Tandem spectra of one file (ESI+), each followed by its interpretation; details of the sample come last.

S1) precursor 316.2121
strong (>30%): 102.0918 [C5H12NO+]
medium (5-30%): 62.0609 [C2H8NO+] 123.1170 [C9H15+ loss of C7H15NO5] 316.2118 [C16H30NO5+ (precursor)]
weak (<5%): 81.0706 103.0950 115.0392 124.1208 128.1075
Interpretation: Likely formula C16H29NO5 ([M+H]+, ion C16H30NO5+). Confidence 0.91. It comes off at 1.5 min. CE 30.
Chance of each structure for C16H29NO5 [M+H]+: COC(=O)CCC(=O)OCCN1C(C)(C)CC(O)CC1(C)C (0.11); CC1(C)CC(OC(=O)CCCC(=O)O)CC(C)(C)N1CCO (in silico) (0.03); COC(=O)CCC(=O)OC1CC(C)(C)N(CCO)C(C)(C)C1 (in silico) (0.03); other (0.83)

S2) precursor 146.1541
strong (>30%): 86.0971 [C5H12N+ loss of C3H8O] 102.1282 [C6H16N+ loss of C2H4O] 104.1074 [C5H14NO+ loss of C3H6] 146.1540 [C8H20NO+ (precursor)]
medium (5-30%): 58.0660 [C3H8N+ loss of C5H12O] 60.0818 [C3H10N+ loss of C5H10O] 61.0293 62.0609 [C2H8NO+ loss of C6H12] 84.0450 84.0815 [C5H10N+ loss of C3H10O] 88.1128 [C5H14N+ loss of C3H6O] 100.1126 [C6H14N+ loss of C2H6O] 102.0920 [C5H12NO+ loss of C3H8] 103.0870 103.1316
weak (<5%): 72.0815 [C4H10N+ loss of C4H10O] 87.0446 87.0810 [C5H11O+ loss of C3H9N] 87.1002 102.0554 128.1073 144.1383
Interpretation: The ion is C8H20NO+. Class: Organonitrogen compounds. Confidence 0.93. It comes off at 2.4 min. CE 30.

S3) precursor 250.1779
strong (>30%): 118.1229 [C6H16NO+ loss of C7H9NaO] 132.1384 [C7H18NO+ loss of C6H7NaO]
medium (5-30%): 133.1418
weak (<5%): 86.0970 250.1772 [C13H25NNaO2+ (precursor)]
Interpretation: The ion is C13H25NNaO2+. This ion alone may not settle the call. Confidence 0.93. It comes off at 2.6 min. CE 30.

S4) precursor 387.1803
strong (>30%): 105.0703 [C8H9+]
medium (5-30%): 106.0737
weak (<5%): 59.0614 69.0340 89.0601 121.0648 126.0650 187.8916 337.6562 346.0737
Interpretation: Likely formula C22H26O6 ([M+H]+, ion C22H27O6+). Confidence 0.90. It comes off at 2.7 min. CE 30.
Chance of each structure for C22H26O6 [M+H]+: Cc1ccc(C2OC3COC(c4ccc(C)cc4)OC3C(C(O)CO)O2)cc1 (0.51); Cc1ccc(C2OCC(C3OC(c4ccc(C)cc4)OC3C(O)CO)O2)cc1 (0.05); Cc1ccc(C2OCC(C(O)C(O)C3COC(c4ccc(C)cc4)O3)O2)cc1 (0.04); other (0.40)

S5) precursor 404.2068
strong (>30%): 105.0705 [C8H9+] 121.0648 [C8H9O+]
medium (5-30%): 58.9543 92.0747 92.0795 172.0182 338.8955
Interpretation: The ion is C22H30NO6+. This ion alone may not settle the call. Confidence 0.97. It comes off at 2.7 min. CE 30.

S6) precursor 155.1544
strong (>30%): 71.0863 [C5H11+ loss of C4H8N2] 155.1542 [C9H19N2+ (precursor)]
medium (5-30%): 58.0660 [C3H8N+ loss of C6H11N] 72.0815 [C4H10N+ loss of C5H9N] 86.0970 [C5H12N+ loss of C4H7N] 96.0813 [C6H10N+ loss of C3H9N] 153.1386
weak (<5%): 55.0552 56.0503 57.0708 [C4H9+ loss of C5H10N2] 59.0694 70.0659 [C4H8N+ loss of C5H11N] 72.0896 82.0659 [C5H8N+ loss of C4H11N] 84.0814 [C5H10N+ loss of C4H9N] 85.0767 98.0969 [C6H12N+ loss of C3H7N] 98.9761 113.1077 114.0916 127.1118 138.1276 [C9H16N+ loss of NH3]
Interpretation: The ion is C9H19N2+. Confidence 0.98. It comes off at 3.2 min. CE 30.

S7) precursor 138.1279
strong (>30%): 58.0660 [C3H8N+ loss of C6H8] 72.0815 [C4H10N+ loss of C5H6]
medium (5-30%): 56.0504 [C3H6N+ loss of C6H10] 57.0707 [C4H9+ loss of C5H7N] 70.0660 [C4H8N+ loss of C5H8] 84.0814 [C5H10N+ loss of C4H6] 93.0374 98.9757 116.9722 116.9860 117.9697 121.0400 136.0617 136.1122 138.1277 [C9H16N+ (precursor)]
weak (<5%): 55.0551 86.0970 95.0496 97.0650 98.9847 134.9967 136.0216
Interpretation: The ion is C9H16N+. Confidence 0.90. It comes off at 3.5 min. CE 30.

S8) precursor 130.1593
strong (>30%): 58.0660 [C3H8N+ loss of C5H12] 72.0815 [C4H10N+ loss of C4H10] 86.0970 [C5H12N+ loss of C3H8] 90.0919
medium (5-30%): 70.0659 88.1127 [C5H14N+ loss of C3H6] 100.1125 [C6H14N+ loss of C2H6] 114.1280 [C7H16N+ loss of CH4] 115.1359 127.1231 130.1590 [C8H20N+ (precursor)]
weak (<5%): 56.0504 73.0894 88.0762 99.0808 128.1071 128.1268
Interpretation: The ion is C8H20N+. Confidence 0.95. It comes off at 3.5 min. CE 30.
Chance of each structure for C8H20N [M]+: diethyl-methyl-propylazanium, CCC[N+](C)(CC)CC (0.06); Tetraethylammonium, CC[N+](CC)(CC)CC (0.04); other (0.90)

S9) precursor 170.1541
strong (>30%): 71.0864 [C5H11+ loss of C5H9NO] 72.0816 [C4H10N+ loss of C6H10O] 86.0971 [C5H12N+ loss of C5H8O] 100.1126 [C6H14N+ loss of C4H6O] 111.0921 123.1171 [C9H15+ loss of CH5NO] 141.1274 [C9H17O+ loss of CH3N] 170.1540 [C10H20NO+ (precursor)]
medium (5-30%): 55.0552 [C4H7+ loss of C6H13NO] 57.0707 [C4H9+ loss of C6H11NO] 70.0658 [C4H8N+ loss of C6H12O] 72.0452 [C3H6NO+ loss of C7H14] 83.0862 [C6H11+ loss of C4H9NO] 84.0814 [C5H10N+ loss of C5H10O] 89.0715 98.0971 [C6H12N+ loss of C4H8O] 99.0922 110.0968 [C7H12N+ loss of C3H8O] 112.1124 [C7H14N+ loss of C3H6O] 127.1232 132.1380 [C7H18NO+ loss of C3H2] 142.1306
Interpretation: The ion is C10H20NO+. Confidence 0.97. It comes off at 3.6 min. CE 30.

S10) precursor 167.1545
strong (>30%): 71.0863 [C5H11+ loss of C5H8N2] 72.0816 [C4H10N+ loss of C6H9N] 86.0971 [C5H12N+ loss of C5H7N] 100.1126 [C6H14N+ loss of C4H5N] 111.0920 [C6H11N2+ loss of C4H8] 123.1171 [C9H15+ loss of CH4N2] 141.1274
medium (5-30%): 55.0551 [C4H7+ loss of C6H12N2] 57.0708 [C4H9+ loss of C6H10N2] 69.0706 [C5H9+ loss of C5H10N2] 70.0660 [C4H8N+ loss of C6H11N] 83.0862 [C6H11+ loss of C4H8N2] 84.0814 [C5H10N+ loss of C5H9N] 98.0972 [C6H12N+ loss of C4H7N] 99.0922 [C5H11N2+ loss of C5H8] 110.0967 [C7H12N+ loss of C3H7N] 112.1123 [C7H14N+ loss of C3H5N] 119.0193 127.1228 [C7H15N2+ loss of C3H4] 142.0350 164.9299 167.1543 [C10H19N2+ (precursor)]
Interpretation: The ion is C10H19N2+. Confidence 0.93. It comes off at 3.6 min. CE 30.

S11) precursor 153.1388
strong (>30%): 58.0661 [C3H8N+ loss of C6H9N] 71.0863 [C5H11+ loss of C4H6N2] 153.1387 [C9H17N2+ (precursor)]
medium (5-30%): 57.0708 [C4H9+ loss of C5H8N2] 70.0659 [C4H8N+ loss of C5H9N] 72.0816 [C4H10N+ loss of C5H7N] 84.0815 [C5H10N+ loss of C4H7N] 86.0971 [C5H12N+ loss of C4H5N] 96.0812 [C6H10N+ loss of C3H7N] 98.0969 [C6H12N+ loss of C3H5N] 138.1277
weak (<5%): 55.0552 56.0505 82.0660 85.0764 113.1078 114.0915
Interpretation: The ion is C9H17N2+. Confidence 0.99. It comes off at 3.7 min. CE 30.

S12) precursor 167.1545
strong (>30%): 71.0863 [C5H11+ loss of C5H8N2] 72.0815 [C4H10N+ loss of C6H9N] 86.0971 [C5H12N+ loss of C5H7N] 100.1125 [C6H14N+ loss of C4H5N] 111.0920 [C6H11N2+ loss of C4H8] 123.1169 [C9H15+ loss of CH4N2] 141.1274
medium (5-30%): 55.0551 [C4H7+ loss of C6H12N2] 57.0708 [C4H9+ loss of C6H10N2] 69.0707 [C5H9+ loss of C5H10N2] 70.0659 [C4H8N+ loss of C6H11N] 83.0862 [C6H11+ loss of C4H8N2] 84.0814 [C5H10N+ loss of C5H9N] 98.0968 [C6H12N+ loss of C4H7N] 99.0920 [C5H11N2+ loss of C5H8] 110.0967 [C7H12N+ loss of C3H7N] 112.1123 [C7H14N+ loss of C3H5N] 119.0192 127.1231 [C7H15N2+ loss of C3H4] 142.0349 164.9301 167.1544 [C10H19N2+ (precursor)]
Interpretation: The ion is C10H19N2+. Confidence 0.93. It comes off at 4.2 min. CE 30.

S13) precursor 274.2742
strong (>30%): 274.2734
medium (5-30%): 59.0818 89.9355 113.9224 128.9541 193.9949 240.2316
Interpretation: Unassigned. It comes off at 4.3 min. CE 30.

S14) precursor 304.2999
strong (>30%): 91.0548 [C7H7+] 136.1120 [C9H14N+ loss of C12H24] 240.2317 304.2995 [C21H38N+ (precursor)]
medium (5-30%): 57.0708 [C4H9+] 71.0864 [C5H11+] 72.0816 [C4H10N+] 92.0580 104.9924 137.1157 209.1054 212.2382 [C14H30N+ loss of C7H8] 241.2362
weak (<5%): 58.0661 [C3H8N+] 65.9342 123.9635
Interpretation: The ion is C21H38N+. Class: Benzene and substituted derivatives. Confidence 1.00. It comes off at 4.4 min. CE 30.
Chance of each structure for C21H38N [M]+: benzyl-dodecan-2-yl-dimethylazanium, CCCCCCCCCCC(C)[N+](C)(C)Cc1ccccc1 (0.18); other (0.82)

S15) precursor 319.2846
strong (>30%): 57.0708 [C4H9+] 89.0603
medium (5-30%): 71.0864 [C5H11+] 85.1019 [C6H13+] 104.9926 151.0967 [C6H15O4+ loss of C12H24]
Interpretation: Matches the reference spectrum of Triethylene Glycol Monododecyl Ether. Formula C18H38O4, ion [M+H]+, structure CCCCCCCCCCCCOCCOCCOCCO. Branching and double-bond position are not determined by this spectrum. It comes off at 4.4 min. CE 30.

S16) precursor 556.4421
strong (>30%): 59.0612 89.0603 [C4H9O2+] 133.0862 [C6H13O3+]
medium (5-30%): 57.0708 [C4H9+] 68.0730 98.1221 125.8292 183.9809 213.2681 499.8992
Interpretation: Likely formula C28H58O9 ([M+NH4]+, ion C28H62NO9+). Confidence 0.91. It comes off at 4.5 min. CE 30.
Chance of each structure for C28H58O9 [M+NH4]+: Octaethylene glycol monododecyl ether, CCCCCCCCCCCCOCCOCCOCCOCCOCCOCCOCCOCCO (0.49); CCCCCCOCCOCCOCCOCCOCCOCCOCCOCCOCCCCCC (0.15); CCCCCCCCOCCOCCOCCOCCOCCOCCOCCOCCOCCCC (0.08); other (0.28)

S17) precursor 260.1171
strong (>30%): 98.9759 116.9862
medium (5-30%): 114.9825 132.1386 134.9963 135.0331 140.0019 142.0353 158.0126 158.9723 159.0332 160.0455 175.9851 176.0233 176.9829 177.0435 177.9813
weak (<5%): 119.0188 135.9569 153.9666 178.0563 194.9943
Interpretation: Not annotated. It comes off at 4.5 min. CE 30.

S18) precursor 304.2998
strong (>30%): 91.0548 [C7H7+] 304.2997 [C21H38N+ (precursor)]
medium (5-30%): 58.0660 [C3H8N+] 212.2373 [C14H30N+ loss of C7H8] 213.2405
weak (<5%): 92.0581
Interpretation: [M]+ of C21H38N: Benzododecinium, CCCCCCCCCCCC[N+](C)(C)Cc1ccccc1, or an isomer much like it. Confidence 0.96. It comes off at 4.8 min. CE 30.
Chance of each structure for C21H38N [M]+: Benzododecinium, CCCCCCCCCCCC[N+](C)(C)Cc1ccccc1 (0.96); other (0.04)

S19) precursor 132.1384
strong (>30%): 72.0816 [C4H10N+ loss of C3H8O] 86.0971 [C5H12N+ loss of C2H6O] 90.0919 [C4H12NO+ loss of C3H6] 132.1384 [C7H18NO+ (precursor)]
medium (5-30%): 58.0661 [C3H8N+ loss of C4H10O] 100.1126 [C6H14N+ loss of CH4O] 115.1360
weak (<5%): 73.0849 73.0893 87.1003 88.1127 [C5H14N+ loss of C2H4O] 91.0952 114.1280 [C7H16N+ loss of H2O] 130.1591
Interpretation: The ion is C7H18NO+. Class: Organonitrogen compounds. Confidence 1.00. It comes off at 4.8 min. CE 30.

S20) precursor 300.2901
strong (>30%): 240.2323 [C15H30NO+ loss of C3H8O] 300.2896 [C18H38NO2+ (precursor)]
medium (5-30%): 58.0659 [C3H8N+] 59.0611 102.0916 [C5H12NO+ loss of C13H26O] 104.0710 [C4H10NO2+ loss of C14H28] 119.8836 136.9404
Interpretation: The ion is C18H38NO2+. Confidence 0.98. It comes off at 4.9 min. CE 30.

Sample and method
Organism: Homo sapiens
Instrument: Thermo Q Exactive Orbitrap
Genotype: IFITM3 overexpression
Material: cultured cells
Strain: THP1
Sample metadata: chromatography: Reversed phase; ACQUITY UPLC HSS T3 (150 x 2.1mm,1.8um); group: THP1 Oe-IFITM3
Data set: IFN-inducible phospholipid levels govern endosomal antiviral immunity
